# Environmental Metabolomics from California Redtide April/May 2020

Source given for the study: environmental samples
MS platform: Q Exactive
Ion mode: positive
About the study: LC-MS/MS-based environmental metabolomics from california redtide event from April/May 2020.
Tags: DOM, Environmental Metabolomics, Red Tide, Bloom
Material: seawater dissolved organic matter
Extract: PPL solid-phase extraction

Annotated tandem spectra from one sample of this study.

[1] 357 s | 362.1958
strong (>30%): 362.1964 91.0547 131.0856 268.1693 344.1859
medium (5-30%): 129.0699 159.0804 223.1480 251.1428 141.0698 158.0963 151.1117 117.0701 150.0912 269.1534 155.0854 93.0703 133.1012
Composition C20H28NO5+; not identified further.

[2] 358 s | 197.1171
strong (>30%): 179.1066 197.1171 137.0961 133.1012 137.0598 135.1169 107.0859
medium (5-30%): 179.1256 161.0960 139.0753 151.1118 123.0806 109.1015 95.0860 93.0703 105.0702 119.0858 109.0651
Composition C11H17O3+; not identified further.

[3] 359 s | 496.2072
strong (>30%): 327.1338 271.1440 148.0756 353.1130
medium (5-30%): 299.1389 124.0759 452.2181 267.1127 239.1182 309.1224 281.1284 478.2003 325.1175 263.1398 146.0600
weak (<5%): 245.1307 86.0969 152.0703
Ion C26H30N3O7+, likely [M+H]+ of C26H29N3O7; structure open. Class: Tetrapyrroles and derivatives.

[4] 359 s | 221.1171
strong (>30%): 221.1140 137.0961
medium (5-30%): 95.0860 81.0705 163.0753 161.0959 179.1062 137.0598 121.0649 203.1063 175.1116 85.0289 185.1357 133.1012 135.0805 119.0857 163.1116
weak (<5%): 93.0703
No annotation.

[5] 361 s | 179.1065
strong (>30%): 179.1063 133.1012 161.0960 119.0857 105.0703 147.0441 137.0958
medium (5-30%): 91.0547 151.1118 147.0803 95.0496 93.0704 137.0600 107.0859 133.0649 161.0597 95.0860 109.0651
Composition C11H15O2+; not identified further.

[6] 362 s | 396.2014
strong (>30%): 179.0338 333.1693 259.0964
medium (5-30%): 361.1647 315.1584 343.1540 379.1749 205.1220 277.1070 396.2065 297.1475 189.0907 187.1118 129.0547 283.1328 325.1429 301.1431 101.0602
Composition C20H30NO7+; not identified further.

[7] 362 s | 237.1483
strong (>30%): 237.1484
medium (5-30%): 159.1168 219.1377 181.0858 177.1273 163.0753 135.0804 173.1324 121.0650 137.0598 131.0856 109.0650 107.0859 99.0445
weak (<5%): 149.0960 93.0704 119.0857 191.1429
Ion C14H21O3+, likely [M+H]+ of C14H20O3; structure open.

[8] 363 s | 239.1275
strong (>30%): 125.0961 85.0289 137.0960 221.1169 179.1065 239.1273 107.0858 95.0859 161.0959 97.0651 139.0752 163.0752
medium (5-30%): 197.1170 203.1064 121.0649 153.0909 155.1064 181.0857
Composition C13H19O4+; not identified further.

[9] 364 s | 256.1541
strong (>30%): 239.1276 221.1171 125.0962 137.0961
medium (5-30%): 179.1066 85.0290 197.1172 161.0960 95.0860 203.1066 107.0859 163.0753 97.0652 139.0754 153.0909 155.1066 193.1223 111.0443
Ion C13H22NO4+, likely [M+NH4]+ of C13H18O4; structure open.

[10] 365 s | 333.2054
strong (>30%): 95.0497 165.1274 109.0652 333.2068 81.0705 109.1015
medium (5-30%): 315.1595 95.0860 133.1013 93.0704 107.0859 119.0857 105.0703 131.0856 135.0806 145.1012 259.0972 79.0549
Ion C20H29O4+, likely [M+H]+ of C20H28O4; structure open.

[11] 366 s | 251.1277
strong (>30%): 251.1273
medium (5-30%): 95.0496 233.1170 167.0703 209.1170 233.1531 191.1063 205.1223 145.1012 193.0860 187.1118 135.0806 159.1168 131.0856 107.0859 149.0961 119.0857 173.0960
Formula C14H18O4 ([M+H]+), rings plus double bonds: 6. No structure assigned.

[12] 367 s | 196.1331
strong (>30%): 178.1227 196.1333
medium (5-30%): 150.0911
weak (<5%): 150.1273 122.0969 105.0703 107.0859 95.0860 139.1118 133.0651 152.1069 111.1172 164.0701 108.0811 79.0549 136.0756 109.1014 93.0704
Composition C11H18NO2+; not identified further.

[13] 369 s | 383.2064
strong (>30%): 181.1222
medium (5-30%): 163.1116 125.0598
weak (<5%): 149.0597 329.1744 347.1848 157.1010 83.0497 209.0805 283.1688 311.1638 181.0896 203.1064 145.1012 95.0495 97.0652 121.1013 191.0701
Best ion formula, uncertain: C20H31O7+.

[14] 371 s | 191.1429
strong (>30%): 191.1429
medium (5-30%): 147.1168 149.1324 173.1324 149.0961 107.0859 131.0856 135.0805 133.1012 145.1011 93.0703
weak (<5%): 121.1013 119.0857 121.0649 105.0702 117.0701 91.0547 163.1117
Composition C13H19O+; not identified further.

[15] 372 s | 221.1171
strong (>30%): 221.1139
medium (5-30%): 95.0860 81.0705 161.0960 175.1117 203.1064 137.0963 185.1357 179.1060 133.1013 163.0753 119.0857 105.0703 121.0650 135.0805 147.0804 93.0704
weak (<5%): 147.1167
Unknown.

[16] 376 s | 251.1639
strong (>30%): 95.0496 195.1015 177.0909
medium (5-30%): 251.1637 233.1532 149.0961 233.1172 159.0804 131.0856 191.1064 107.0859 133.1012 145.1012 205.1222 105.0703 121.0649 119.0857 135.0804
Composition C15H23O3+; not identified further.

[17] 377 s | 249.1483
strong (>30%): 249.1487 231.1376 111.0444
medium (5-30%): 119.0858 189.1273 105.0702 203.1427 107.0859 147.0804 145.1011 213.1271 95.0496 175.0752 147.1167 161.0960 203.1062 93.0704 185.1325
Ion C15H21O3+, likely [M+H]+ of C15H20O3; structure open.

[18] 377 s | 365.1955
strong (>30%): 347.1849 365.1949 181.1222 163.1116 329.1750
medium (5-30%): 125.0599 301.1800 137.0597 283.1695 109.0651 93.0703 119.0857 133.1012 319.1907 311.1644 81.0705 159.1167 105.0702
Composition C20H29O6+; not identified further.

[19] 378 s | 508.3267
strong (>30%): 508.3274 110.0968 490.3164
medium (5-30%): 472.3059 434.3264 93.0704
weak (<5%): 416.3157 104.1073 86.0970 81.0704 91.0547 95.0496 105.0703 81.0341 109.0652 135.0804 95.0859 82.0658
Composition C28H46NO7+; not identified further.

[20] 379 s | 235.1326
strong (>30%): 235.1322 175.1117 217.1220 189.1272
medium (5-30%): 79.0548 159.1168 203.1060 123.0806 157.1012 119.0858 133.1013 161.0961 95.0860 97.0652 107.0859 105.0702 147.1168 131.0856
Composition C14H19O3+; not identified further.

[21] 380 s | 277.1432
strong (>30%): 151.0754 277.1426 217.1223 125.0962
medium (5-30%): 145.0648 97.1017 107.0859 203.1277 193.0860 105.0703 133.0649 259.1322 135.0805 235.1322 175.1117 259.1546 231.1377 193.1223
Composition C16H21O4+; not identified further.

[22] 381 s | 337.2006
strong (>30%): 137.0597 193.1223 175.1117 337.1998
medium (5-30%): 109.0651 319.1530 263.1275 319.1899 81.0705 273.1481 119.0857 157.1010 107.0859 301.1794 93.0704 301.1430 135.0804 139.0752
Best ion formula, uncertain: C19H29O5+.

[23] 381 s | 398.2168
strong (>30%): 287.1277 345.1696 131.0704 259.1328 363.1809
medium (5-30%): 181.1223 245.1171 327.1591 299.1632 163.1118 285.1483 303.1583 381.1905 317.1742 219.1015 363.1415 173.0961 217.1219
Ion C20H32NO7+, likely [M+NH4]+ of C20H28O7; structure open.

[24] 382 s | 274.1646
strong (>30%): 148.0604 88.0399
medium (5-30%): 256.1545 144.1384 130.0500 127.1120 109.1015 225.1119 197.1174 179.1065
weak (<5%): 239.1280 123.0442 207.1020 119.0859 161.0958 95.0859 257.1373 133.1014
Ion C13H24NO5+, likely [M+H]+ of C13H23NO5; structure open.
Possible structures for C13H23NO5 [M+H]+ (probability): Glu-C8:0, CCCCCCCC(=O)NC(CCC(=O)O)C(=O)O: 0.26; CCCCCCCC(=O)NC(CC(=O)O)CC(=O)O (in silico): 0.07; 2-[methyl(octanoyl)amino]butanedioic acid, CCCCCCCC(=O)N(C)C(CC(=O)O)C(=O)O: 0.06; something else: 0.61

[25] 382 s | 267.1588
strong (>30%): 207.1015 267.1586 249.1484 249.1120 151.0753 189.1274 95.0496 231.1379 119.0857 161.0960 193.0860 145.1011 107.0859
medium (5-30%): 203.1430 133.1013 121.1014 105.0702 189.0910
Composition C15H23O4+; not identified further.

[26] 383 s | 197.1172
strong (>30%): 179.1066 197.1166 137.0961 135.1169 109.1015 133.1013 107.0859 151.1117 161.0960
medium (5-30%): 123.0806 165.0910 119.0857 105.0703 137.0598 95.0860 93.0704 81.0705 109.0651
Composition C11H17O3+; not identified further.

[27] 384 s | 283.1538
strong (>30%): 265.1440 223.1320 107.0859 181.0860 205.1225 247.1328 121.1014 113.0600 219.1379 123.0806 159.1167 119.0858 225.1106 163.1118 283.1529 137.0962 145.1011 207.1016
Composition C15H23O5+; not identified further.

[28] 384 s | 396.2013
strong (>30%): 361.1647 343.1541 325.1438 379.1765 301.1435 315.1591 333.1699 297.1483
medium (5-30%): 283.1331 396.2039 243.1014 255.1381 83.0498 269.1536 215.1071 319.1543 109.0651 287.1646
Ion C20H30NO7+, likely [M+NH4]+ of C20H26O7; structure open.

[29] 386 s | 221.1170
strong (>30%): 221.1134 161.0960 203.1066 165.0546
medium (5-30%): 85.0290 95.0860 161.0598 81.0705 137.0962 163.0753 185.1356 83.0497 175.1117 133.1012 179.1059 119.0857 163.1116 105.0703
Unknown.
